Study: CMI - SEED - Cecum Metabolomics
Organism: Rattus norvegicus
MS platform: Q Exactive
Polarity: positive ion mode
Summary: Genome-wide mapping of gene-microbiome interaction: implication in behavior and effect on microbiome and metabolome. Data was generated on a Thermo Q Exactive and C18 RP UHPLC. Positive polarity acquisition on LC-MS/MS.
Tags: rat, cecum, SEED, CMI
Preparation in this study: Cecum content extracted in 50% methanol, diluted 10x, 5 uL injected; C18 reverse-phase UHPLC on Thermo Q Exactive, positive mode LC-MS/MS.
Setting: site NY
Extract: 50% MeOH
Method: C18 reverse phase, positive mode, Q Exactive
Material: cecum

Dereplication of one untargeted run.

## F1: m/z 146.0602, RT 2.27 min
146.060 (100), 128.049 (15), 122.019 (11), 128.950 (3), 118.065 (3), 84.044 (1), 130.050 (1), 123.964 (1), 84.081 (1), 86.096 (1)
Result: Ion formula C9H8NO+; adduct and structure open.
Peaks: 118.065: C8H8N+ | 128.049: C9H6N+ | 146.060: C9H8NO+ (precursor)

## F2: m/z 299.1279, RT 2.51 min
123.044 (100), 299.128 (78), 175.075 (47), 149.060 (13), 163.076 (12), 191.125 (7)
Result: Tentative composition C18H19O4+.
Peaks: 123.044: C7H7O2+ | 149.060: C9H9O2+ | 163.076: C10H11O2+ | 175.075: C11H11O2+ | 299.128: C18H19O4+ (precursor)

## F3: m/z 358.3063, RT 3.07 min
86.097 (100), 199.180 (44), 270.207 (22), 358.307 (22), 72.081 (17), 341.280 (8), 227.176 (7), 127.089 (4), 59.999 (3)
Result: Ion C19H40N3O3+, likely [M+H]+ of C19H39N3O3; structure open.
Structure candidates for C19H39N3O3 [M+H]+, most likely first: NCCCCNCCCNC(=O)CCCCCCCCCCC(=O)O (in silico), p=0.14 | not listed, p=0.86
Peaks: 72.081: C4H10N+ | 86.097: C5H12N+ | 199.180: C11H23N2O+ | 227.176: C12H23N2O2+ | 270.207: C15H28NO3+ | 341.280: C19H37N2O3+ | 358.307: C19H40N3O3+ (precursor)

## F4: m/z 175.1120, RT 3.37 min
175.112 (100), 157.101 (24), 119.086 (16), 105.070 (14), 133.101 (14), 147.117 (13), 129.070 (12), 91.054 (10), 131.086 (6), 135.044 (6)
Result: Ion formula C12H15O+; adduct and structure open.
Peaks: 91.054: C7H7+ | 105.070: C8H9+ | 119.086: C9H11+ | 129.070: C10H9+ | 131.086: C10H11+ | 133.101: C10H13+ | 147.117: C11H15+ | 157.101: C12H13+ | 175.112: C12H15O+ (precursor)

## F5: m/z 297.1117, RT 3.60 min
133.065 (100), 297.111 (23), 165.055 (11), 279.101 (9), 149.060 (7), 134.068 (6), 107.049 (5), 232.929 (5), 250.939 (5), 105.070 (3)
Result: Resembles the [M+H-H2O]+ spectrum of Enterolactone (O=C1OCC(Cc2cccc(O)c2)C1Cc1cccc(O)c1, m/z 281.1172); the precursor differs by +O. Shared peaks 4, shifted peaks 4. Ion formula C18H17O4+. Reads as an extra oxygen (hydroxylated or oxidized form). The scaffold is a hypothesis.
Peaks: 105.070: C8H9+ | 107.049: C7H7O+ | 133.065: C9H9O+ | 149.060: C9H9O2+ | 165.055: C9H9O3+ | 279.101: C18H15O3+ | 297.111: C18H17O4+ (precursor)
